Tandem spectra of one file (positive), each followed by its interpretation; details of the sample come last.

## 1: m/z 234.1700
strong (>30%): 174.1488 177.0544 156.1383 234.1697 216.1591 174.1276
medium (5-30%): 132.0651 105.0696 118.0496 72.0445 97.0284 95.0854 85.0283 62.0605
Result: Ion C11H24NO4+, likely [M+H]+ of C11H23NO4; structure open. Confidence 0.93. RT = 1.9 min.
Ranked candidates for C11H23NO4 [M+H]+: 0.10 CCCCCC(O)C(CC(=O)O)NCCO (in silico); 0.90 something else
Annotated peaks: 234.1697 C11H24NO4+ (precursor); 216.1591 C11H22NO3+ (H2O lost); 174.1488 C9H20NO2+ (C2H4O2 lost); 156.1383 C9H18NO+ (C2H6O3 lost); 132.0651 C5H10NO3+; 118.0496 C4H8NO3+; 105.0696 C8H9+; 97.0284 C5H5O2+; 95.0854 C7H11+; 85.0283 C4H5O2+; 72.0445 C3H6NO+; 62.0605 C2H8NO+

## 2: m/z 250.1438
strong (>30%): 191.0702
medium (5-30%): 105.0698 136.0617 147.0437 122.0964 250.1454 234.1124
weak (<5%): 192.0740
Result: Ion formula C14H20NO3+; adduct and structure open. Confidence 1.00. RT = 1.9 min.
Annotated peaks: 250.1454 C14H20NO3+ (precursor); 234.1124 C13H16NO3+ (CH4 lost); 191.0702 C11H11O3+ (C3H9N lost); 147.0437 C9H7O2+; 122.0964 C8H12N+; 105.0698 C8H9+

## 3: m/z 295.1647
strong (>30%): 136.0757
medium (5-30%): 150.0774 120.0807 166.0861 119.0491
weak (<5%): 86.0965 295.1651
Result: Neutral formula C15H22N2O4 ([M+H]+); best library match H-Tyr-Leu-OH, SMILES CC(C)CC(NC(=O)C(N)Cc1ccc(O)cc1)C(=O)O. No standard was run, so an isomer is possible. RT = 1.9 min.
Annotated peaks: 295.1651 C15H23N2O4+ (precursor); 166.0861 C9H12NO2+; 136.0757 C8H10NO+; 120.0807 C8H10N+; 119.0491 C8H7O+; 86.0965 C5H12N+

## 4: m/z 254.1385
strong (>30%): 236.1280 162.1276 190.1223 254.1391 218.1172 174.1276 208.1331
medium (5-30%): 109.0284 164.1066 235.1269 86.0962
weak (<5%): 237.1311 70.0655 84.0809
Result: Ion C13H20NO4+, likely [M+H]+ of C13H19NO4; structure open. Confidence 0.98. RT = 2.0 min.
Annotated peaks: 254.1391 C13H20NO4+ (precursor); 236.1280 C13H18NO3+ (H2O lost); 218.1172 C13H16NO2+ (2 H2O lost); 208.1331 C12H18NO2+ (CH2O2 lost); 190.1223 C12H16NO+ (CH2O2 + H2O lost); 174.1276 C12H16N+ (CH4O4 lost); 164.1066 C10H14NO+ (C3H6O3 lost); 162.1276 C11H16N+ (C2H4O4 lost); 109.0284 C6H5O2+; 86.0962 C5H12N+; 84.0809 C5H10N+; 70.0655 C4H8N+

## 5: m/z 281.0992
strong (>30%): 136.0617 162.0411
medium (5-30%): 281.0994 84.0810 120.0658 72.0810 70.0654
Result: Ion C10H13N6O4+, likely [M+H]+ of C10H12N6O4; structure open. Confidence 0.99. RT = 2.0 min.
Ranked candidates for C10H12N6O4 [M+H]+: 0.45 3-hydroxy-2-(7H-purin-6-ylcarbamoylamino)butanoic acid, CC(O)C(NC(=O)Nc1ncnc2nc[nH]c12)C(=O)O; 0.55 something else
Annotated peaks: 281.0994 C10H13N6O4+ (precursor); 162.0411 C6H4N5O+; 136.0617 C5H6N5+; 120.0658 C4H10NO3+; 84.0810 C5H10N+; 72.0810 C4H10N+; 70.0654 C4H8N+

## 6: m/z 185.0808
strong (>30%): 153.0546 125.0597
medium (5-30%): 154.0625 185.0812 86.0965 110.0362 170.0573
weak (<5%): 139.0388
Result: C9H12O4, seen as [M+H]+. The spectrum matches 3,4,5-Trimethoxyphenol, COc1cc(O)cc(OC)c1OC (MSI level 2). Regioisomers cannot be ruled out by MS2. RT = 2.0 min.
Annotated peaks: 185.0812 C9H13O4+ (precursor); 154.0625 C8H10O3+•; 153.0546 C8H9O3+ (CH4O lost); 139.0388 C7H7O3+ (C2H6O lost); 125.0597 C7H9O2+ (C2H4O2 lost)

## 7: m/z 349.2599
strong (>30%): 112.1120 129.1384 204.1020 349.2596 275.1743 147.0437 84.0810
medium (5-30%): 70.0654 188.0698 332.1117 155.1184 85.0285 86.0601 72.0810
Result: Ion C19H33N4O2+, likely [M+H]+ of C19H32N4O2; structure open. Confidence 0.96. RT = 2.0 min.
Ranked candidates for C19H32N4O2 [M+H]+: 0.19 NCCCNCCCCNCCCNC(=O)C=Cc1ccc(O)cc1 (in silico); 0.13 NCCCNCCCCNCCCNC(=O)C=Cc1cccc(O)c1; 0.68 something else
Annotated peaks: 349.2596 C19H33N4O2+ (precursor); 275.1743 C16H23N2O2+ (C3H10N2 lost); 204.1020 C12H14NO2+; 188.0698 C11H10NO2+; 155.1184 C8H15N2O+; 147.0437 C9H7O2+; 129.1384 C7H17N2+; 112.1120 C7H14N+; 86.0601 C4H8NO+; 85.0285 C4H5O2+; 84.0810 C5H10N+; 72.0810 C4H10N+; 70.0654 C4H8N+

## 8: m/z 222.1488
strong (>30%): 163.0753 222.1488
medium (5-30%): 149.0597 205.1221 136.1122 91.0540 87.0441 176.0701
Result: Ion formula C13H20NO2+; adduct and structure open. Confidence 0.94. RT = 2.0 min.
Annotated peaks: 222.1488 C13H20NO2+ (precursor); 205.1221 C13H17O2+ (NH3 lost); 163.0753 C10H11O2+ (C3H9N lost); 149.0597 C9H9O2+ (C4H11N lost); 136.1122 C9H14N+ (C4H6O2 lost); 91.0540 C7H7+; 87.0441 C4H7O2+

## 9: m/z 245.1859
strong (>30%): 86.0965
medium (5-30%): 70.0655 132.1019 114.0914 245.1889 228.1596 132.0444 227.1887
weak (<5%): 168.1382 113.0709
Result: Ion C12H25N2O3+, likely [M+H]+ of C12H24N2O3; structure open. Confidence 0.95. RT = 2.0 min.
Ranked candidates for C12H24N2O3 [M+H]+: 0.15 2-(6-aminohexanoylamino)-3-methylpentanoic acid, CCC(C)C(NC(=O)CCCCCN)C(=O)O; 0.11 2-(6-aminohexanoylamino)-4-methylpentanoic acid, CC(C)CC(NC(=O)CCCCCN)C(=O)O; 0.03 Leucylleucine, CC(C)CC(N)C(=O)NC(CC(C)C)C(=O)O; 0.71 something else
Annotated peaks: 228.1596 C12H22NO3+ (NH3 lost); 168.1382 C10H18NO+ (C2H7NO2 lost); 132.1019 C6H14NO2+; 114.0914 C6H12NO+; 113.0709 C5H9N2O+; 86.0965 C5H12N+; 70.0655 C4H8N+

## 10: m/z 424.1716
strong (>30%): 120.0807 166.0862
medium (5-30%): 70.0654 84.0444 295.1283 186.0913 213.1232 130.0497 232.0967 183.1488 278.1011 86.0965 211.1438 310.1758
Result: Ion C19H26N3O8+, likely [M+H]+ of C19H25N3O8; structure open. Confidence 0.97. RT = 2.1 min.
Ranked candidates for C19H25N3O8 [M+H]+: 0.17 NC(CCC(=O)NC(CCC(=O)NC(Cc1ccccc1)C(=O)O)C(=O)O)C(=O)O (in silico); 0.03 NC(CCC(=O)NC(CCC(=O)O)C(=O)NC(Cc1ccccc1)C(=O)O)C(=O)O (in silico); 0.80 something else
Annotated peaks: 310.1758 C15H24N3O4+; 295.1283 C14H19N2O5+; 278.1011 C14H16NO5+; 232.0967 C13H14NO3+; 213.1232 C10H17N2O3+; 211.1438 C11H19N2O2+; 186.0913 C12H12NO+; 183.1488 C10H19N2O+; 166.0862 C9H12NO2+; 130.0497 C5H8NO3+; 120.0807 C8H10N+; 86.0965 C5H12N+; 84.0444 C4H6NO+; 70.0654 C4H8N+

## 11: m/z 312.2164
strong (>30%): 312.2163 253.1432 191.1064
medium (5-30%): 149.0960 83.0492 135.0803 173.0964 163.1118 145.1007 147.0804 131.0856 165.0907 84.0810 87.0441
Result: Ion C17H30NO4+, likely [M]+ of C17H30NO4; structure open. Confidence 0.95. RT = 2.1 min.
Ranked candidates for C17H30NO4 [M]+: 0.11 C[N+](C)(C)CCOC(=O)CC1CCC(=O)C1CC=CCCO (in silico); 0.89 something else
Annotated peaks: 312.2163 C17H30NO4+ (precursor); 253.1432 C14H21O4+ (C3H9N lost); 165.0907 C10H13O2+; 163.1118 C11H15O+; 149.0960 C10H13O+; 147.0804 C10H11O+; 145.1007 C11H13+; 135.0803 C9H11O+; 131.0856 C10H11+; 87.0441 C4H7O2+; 84.0810 C5H10N+; 83.0492 C5H7O+

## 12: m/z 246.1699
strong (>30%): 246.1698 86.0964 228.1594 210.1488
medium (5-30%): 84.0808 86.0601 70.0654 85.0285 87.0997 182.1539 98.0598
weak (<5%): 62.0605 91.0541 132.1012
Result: Ion formula C12H24NO4+; adduct and structure open. Confidence 1.00. RT = 2.1 min.
Annotated peaks: 246.1698 C12H24NO4+ (precursor); 228.1594 C12H22NO3+ (H2O lost); 210.1488 C12H20NO2+ (2 H2O lost); 182.1539 C11H20NO+ (CH2O2 + H2O lost); 132.1012 C6H14NO2+; 98.0598 C5H8NO+; 91.0541 C7H7+; 86.0964 C5H12N+; 86.0601 C4H8NO+; 85.0285 C4H5O2+; 84.0808 C5H10N+; 70.0654 C4H8N+; 62.0605 C2H8NO+

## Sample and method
Source given for the study: C57BL/6N
Instrument: Q Exactive
Study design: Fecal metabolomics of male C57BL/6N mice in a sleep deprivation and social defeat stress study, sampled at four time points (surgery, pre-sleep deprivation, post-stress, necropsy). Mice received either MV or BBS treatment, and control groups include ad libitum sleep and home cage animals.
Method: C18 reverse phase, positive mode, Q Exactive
Time: necropsy
Material: control food
Extract: methanol-water (1:1)
Latitude and longitude as deposited: 42.06 N, 87.67 W
Project: ONR Primary - Stool
